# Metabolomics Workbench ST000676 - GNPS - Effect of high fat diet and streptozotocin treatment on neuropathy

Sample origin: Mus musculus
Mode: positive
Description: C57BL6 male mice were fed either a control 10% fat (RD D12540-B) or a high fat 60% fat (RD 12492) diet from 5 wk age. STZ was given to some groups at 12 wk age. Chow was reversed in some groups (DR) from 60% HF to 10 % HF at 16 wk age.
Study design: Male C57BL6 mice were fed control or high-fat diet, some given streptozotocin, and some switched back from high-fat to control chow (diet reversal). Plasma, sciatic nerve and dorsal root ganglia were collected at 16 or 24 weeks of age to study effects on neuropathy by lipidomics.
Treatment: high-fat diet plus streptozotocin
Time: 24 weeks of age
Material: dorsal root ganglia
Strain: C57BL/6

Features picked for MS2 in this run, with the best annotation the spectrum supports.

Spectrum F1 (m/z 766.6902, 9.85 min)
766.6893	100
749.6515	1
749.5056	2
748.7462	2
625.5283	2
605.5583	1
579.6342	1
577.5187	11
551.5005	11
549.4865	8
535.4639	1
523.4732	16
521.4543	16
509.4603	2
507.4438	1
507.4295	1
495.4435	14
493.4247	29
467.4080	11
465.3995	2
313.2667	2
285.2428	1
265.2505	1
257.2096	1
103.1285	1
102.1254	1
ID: triacylglycerol; TG 44:1; C47H88O6; [M+NH4]+.
Fragment ions: 467.4080 = C29H55O4+; 493.4247 = C31H57O4+; 495.4435 = C31H59O4+; 521.4543 = C33H61O4+; 523.4732 = C33H63O4+; 549.4865 = C35H65O4+; 551.5005 = C35H67O4+; 577.5187 = C37H69O4+; 766.6893 = precursor

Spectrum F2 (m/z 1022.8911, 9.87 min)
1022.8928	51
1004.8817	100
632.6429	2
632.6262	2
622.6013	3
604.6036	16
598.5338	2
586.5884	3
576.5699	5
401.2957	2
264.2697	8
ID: Likely formula C62H119NO9 ([M+H]+, ion C62H120NO9+). Estimated probability 0.96.
Chance of each structure for C62H119NO9 [M+H]+: CCCCCCCCCCCCCC=CC(O)C(COC1OC(CO)C(O)C(O)C1OC(=O)CCCCCCCCCCCCCCC)NC(=O)CCCCCCCCCCCCCCCCCCCCC (in silico) (20%); CCCCCCCCCCCCCC=CC(O)C(COC1OC(COC(=O)CCCCCCCCCCCCCCC)C(O)C(O)C1O)NC(=O)CCCCCCCCCCCCCCCCCCCCC (in silico) (4%); something else (76%)
Fragment ions: 264.2697 = C18H34N+; 576.5699 = C38H74NO2+; 604.6036 = C40H78NO2+; 1004.8817 = C62H118NO8+ loss of H2O; 1022.8928 = precursor

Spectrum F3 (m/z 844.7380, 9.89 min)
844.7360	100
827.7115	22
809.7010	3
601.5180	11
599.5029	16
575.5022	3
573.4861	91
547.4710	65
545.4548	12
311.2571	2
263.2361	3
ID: triacylglycerol; TG 50:4; C53H94O6; [M+NH4]+.
Fragment ions: 545.4548 = C35H61O4+; 547.4710 = C35H63O4+; 573.4861 = C37H65O4+; 599.5029 = C39H67O4+; 601.5180 = C39H69O4+; 827.7115 = C53H95O6+ loss of NH3; 844.7360 = precursor

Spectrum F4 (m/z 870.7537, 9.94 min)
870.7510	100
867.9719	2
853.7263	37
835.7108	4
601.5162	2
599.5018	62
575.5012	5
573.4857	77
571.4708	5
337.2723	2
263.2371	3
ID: [M+NH4]+ of TG 52:5, C55H96O6 (rule-based lipid annotation).
Fragment ions: 263.2371 = C18H31O+; 571.4708 = C37H63O4+; 573.4857 = C37H65O4+; 575.5012 = C37H67O4+; 599.5018 = C39H67O4+; 853.7263 = C55H97O6+ loss of NH3; 870.7510 = precursor

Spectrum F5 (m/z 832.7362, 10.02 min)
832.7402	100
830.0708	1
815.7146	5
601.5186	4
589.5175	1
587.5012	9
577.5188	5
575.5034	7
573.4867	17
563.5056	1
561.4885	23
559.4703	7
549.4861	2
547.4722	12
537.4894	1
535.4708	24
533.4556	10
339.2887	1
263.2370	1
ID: Lipid: TG 49:3 (C52H94O6, [M+NH4]+).
Fragment ions: 263.2370 = C18H31O+; 533.4556 = C34H61O4+; 535.4708 = C34H63O4+; 547.4722 = C35H63O4+; 549.4861 = C35H65O4+; 559.4703 = C36H63O4+; 561.4885 = C36H65O4+; 563.5056 = C36H67O4+; 573.4867 = C37H65O4+; 575.5034 = C37H67O4+; 577.5188 = C37H69O4+; 587.5012 = C38H67O4+; 589.5175 = C38H69O4+; 601.5186 = C39H69O4+; 815.7146 = C52H95O6+ loss of NH3; 832.7402 = precursor

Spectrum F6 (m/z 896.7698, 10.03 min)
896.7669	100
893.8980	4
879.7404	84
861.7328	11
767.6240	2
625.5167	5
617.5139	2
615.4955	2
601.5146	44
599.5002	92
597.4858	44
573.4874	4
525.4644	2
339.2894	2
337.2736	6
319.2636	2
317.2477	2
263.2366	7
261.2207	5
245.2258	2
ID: Level 3: TG 54:6 | C57H98O6 | [M+NH4]+.
Fragment ions: 261.2207 = C18H29O+; 263.2366 = C18H31O+; 337.2736 = C21H37O3+; 573.4874 = C37H65O4+; 597.4858 = C39H65O4+; 599.5002 = C39H67O4+; 625.5167 = C41H69O4+; 861.7328 = C57H97O5+ loss of H2O + NH3; 879.7404 = C57H99O6+ loss of NH3; 896.7669 = precursor

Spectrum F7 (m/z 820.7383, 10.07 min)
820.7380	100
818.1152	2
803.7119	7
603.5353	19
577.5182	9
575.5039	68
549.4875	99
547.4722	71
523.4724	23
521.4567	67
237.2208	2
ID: Lipid: TG 48:2 (C51H94O6, [M+NH4]+).
Fragment ions: 521.4567 = C33H61O4+; 523.4724 = C33H63O4+; 547.4722 = C35H63O4+; 549.4875 = C35H65O4+; 575.5039 = C37H67O4+; 577.5182 = C37H69O4+; 603.5353 = C39H71O4+; 803.7119 = C51H95O6+ loss of NH3; 820.7380 = precursor

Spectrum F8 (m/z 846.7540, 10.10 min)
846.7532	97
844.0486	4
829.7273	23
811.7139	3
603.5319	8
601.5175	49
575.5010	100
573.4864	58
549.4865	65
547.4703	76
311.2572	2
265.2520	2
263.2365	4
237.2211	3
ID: Level 3: TG 50:3 | C53H96O6 | [M+NH4]+.
Fragment ions: 263.2365 = C18H31O+; 547.4703 = C35H63O4+; 549.4865 = C35H65O4+; 573.4864 = C37H65O4+; 575.5010 = C37H67O4+; 601.5175 = C39H69O4+; 603.5319 = C39H71O4+; 829.7273 = C53H97O6+ loss of NH3; 846.7532 = precursor

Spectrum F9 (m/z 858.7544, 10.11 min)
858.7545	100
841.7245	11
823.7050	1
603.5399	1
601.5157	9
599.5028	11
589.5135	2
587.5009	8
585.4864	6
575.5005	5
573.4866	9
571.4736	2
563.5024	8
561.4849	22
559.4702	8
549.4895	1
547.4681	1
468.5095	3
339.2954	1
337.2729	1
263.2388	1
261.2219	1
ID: triacylglycerol; TG 51:4; C54H96O6; [M+NH4]+.
Fragment ions: 559.4702 = C36H63O4+; 561.4849 = C36H65O4+; 563.5024 = C36H67O4+; 571.4736 = C37H63O4+; 573.4866 = C37H65O4+; 575.5005 = C37H67O4+; 585.4864 = C38H65O4+; 587.5009 = C38H67O4+; 599.5028 = C39H67O4+; 841.7245 = C54H97O6+ loss of NH3; 858.7545 = precursor

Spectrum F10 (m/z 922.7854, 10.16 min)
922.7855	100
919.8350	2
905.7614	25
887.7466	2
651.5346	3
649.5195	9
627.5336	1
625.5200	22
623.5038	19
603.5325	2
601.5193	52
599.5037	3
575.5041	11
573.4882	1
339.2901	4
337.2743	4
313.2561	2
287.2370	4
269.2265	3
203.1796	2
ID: [M+NH4]+ of TG 56:7, C59H100O6 (rule-based lipid annotation). Sum composition; the individual chains are not resolved.
Fragment ions: 269.2265 = C20H29+; 287.2370 = C20H31O+; 337.2743 = C21H37O3+; 339.2901 = C21H39O3+; 575.5041 = C37H67O4+; 599.5037 = C39H67O4+; 601.5193 = C39H69O4+; 623.5038 = C41H67O4+; 625.5200 = C41H69O4+; 649.5195 = C43H69O4+; 651.5346 = C43H71O4+; 887.7466 = C59H99O5+ loss of H2O + NH3; 905.7614 = C59H101O6+ loss of NH3; 922.7855 = precursor

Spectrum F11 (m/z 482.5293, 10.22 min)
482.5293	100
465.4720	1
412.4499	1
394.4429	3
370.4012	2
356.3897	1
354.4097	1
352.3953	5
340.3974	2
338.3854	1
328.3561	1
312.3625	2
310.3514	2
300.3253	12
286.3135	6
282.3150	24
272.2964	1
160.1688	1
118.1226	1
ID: Composition C32H68NO+; not identified further. Estimated probability 0.96.
Fragment ions: 160.1688 = C9H22NO+; 272.2964 = C17H38NO+; 282.3150 = C19H40N+; 300.3253 = C19H42NO+; 312.3625 = C21H46N+; 328.3561 = C21H46NO+; 352.3953 = C24H50N+; 356.3897 = C23H50NO+; 394.4429 = C27H56N+ loss of C5H12O; 412.4499 = C27H58NO+ loss of C5H10; 482.5293 = precursor

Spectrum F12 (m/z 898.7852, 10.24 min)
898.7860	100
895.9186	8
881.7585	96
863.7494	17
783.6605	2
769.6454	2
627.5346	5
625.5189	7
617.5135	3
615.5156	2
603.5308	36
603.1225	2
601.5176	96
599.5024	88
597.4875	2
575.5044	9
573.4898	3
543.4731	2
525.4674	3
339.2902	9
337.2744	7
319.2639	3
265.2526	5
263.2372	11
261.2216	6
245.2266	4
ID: [M+NH4]+ of TG 54:5, C57H100O6 (rule-based lipid annotation).
Fragment ions: 245.2266 = C18H29+; 261.2216 = C18H29O+; 263.2372 = C18H31O+; 265.2526 = C18H33O+; 337.2744 = C21H37O3+; 339.2902 = C21H39O3+; 575.5044 = C37H67O4+; 599.5024 = C39H67O4+; 601.5176 = C39H69O4+; 625.5189 = C41H69O4+; 627.5346 = C41H71O4+; 863.7494 = C57H99O5+ loss of H2O + NH3; 881.7585 = C57H101O6+ loss of NH3; 898.7860 = precursor
